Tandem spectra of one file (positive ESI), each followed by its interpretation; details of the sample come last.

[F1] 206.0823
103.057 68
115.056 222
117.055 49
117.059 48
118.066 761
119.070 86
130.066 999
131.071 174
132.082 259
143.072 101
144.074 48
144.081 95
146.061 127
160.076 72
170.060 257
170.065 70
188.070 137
Neutral formula C11H11NO3 ([M+H]+); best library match Indolelactic acid, SMILES O=C(O)C(O)Cc1c[nH]c2ccccc12. Class: Organoheterocyclic compounds / Indoles and derivatives. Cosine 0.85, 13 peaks. Retention time: 198 s. CE 15.
Peak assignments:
  117.055 = C5H9O3+ (C6H3N lost)
  118.066 = C8H8N+ (C3H4O3 lost)
  130.066 = C9H8N+ indolylmethyl (quinolinium)
  132.082 = C9H10N+ (C2H2O3 lost)
  144.081 = C10H10N+ (CH2O3 lost)
  146.061 = C9H8NO+ (C2H4O2 lost)
  160.076 = C10H10NO+ (CH2O2 lost)
  170.060 = C11H8NO+ (2 H2O lost)
  188.070 = C11H10NO2+ (H2O lost)

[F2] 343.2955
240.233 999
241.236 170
The ion is C19H39N2O3+. Likely class: Carboxylic acids and derivatives. (p = 1.00). Retention time: 444 s. CE 15.
Peak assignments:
  240.233 = C15H30NO+

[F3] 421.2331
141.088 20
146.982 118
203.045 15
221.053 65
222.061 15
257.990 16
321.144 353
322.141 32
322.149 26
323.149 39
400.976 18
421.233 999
C18H39O7P, [M+Na]+: Tri(butoxyethyl)phosphate or an isomer (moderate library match). CCCCOCCOP(=O)(OCCOCCCC)OCCOCCCC. Belongs to Organic phosphoric acids and derivatives. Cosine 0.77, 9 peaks. Retention time: 523 s. CE 15.
Peak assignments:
  141.088 = C6H14NaO2+
  146.982 = C2H5NaO4P+
  203.045 = C6H13NaO4P+
  321.144 = C12H27NaO6P+
  421.233 = C18H39NaO7P+ (precursor)

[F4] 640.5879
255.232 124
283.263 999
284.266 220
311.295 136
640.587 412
Tentative composition C39H78NO5+. Retention time: 575 s. CE 15.
Peak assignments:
  255.232 = C16H31O2+
  283.263 = C18H35O2+
  311.295 = C20H39O2+
  640.587 = C39H78NO5+ (precursor)

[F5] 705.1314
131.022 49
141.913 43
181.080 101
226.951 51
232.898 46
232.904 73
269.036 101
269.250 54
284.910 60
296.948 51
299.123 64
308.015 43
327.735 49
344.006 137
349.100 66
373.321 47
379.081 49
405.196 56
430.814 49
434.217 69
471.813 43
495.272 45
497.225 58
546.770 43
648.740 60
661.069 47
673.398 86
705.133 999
Precursor ion composition C29H33BrF3N2O10+; no structure assigned. Retention time: 767 s. CE 15.
Peak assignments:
  181.080 = C6H11F2N2O2+
  661.069 = C26H25BrF3N2O10+ (C3H8 lost)
  705.133 = C29H33BrF3N2O10+ (precursor)

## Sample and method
MS platform: Waters SYNAPT G2-S
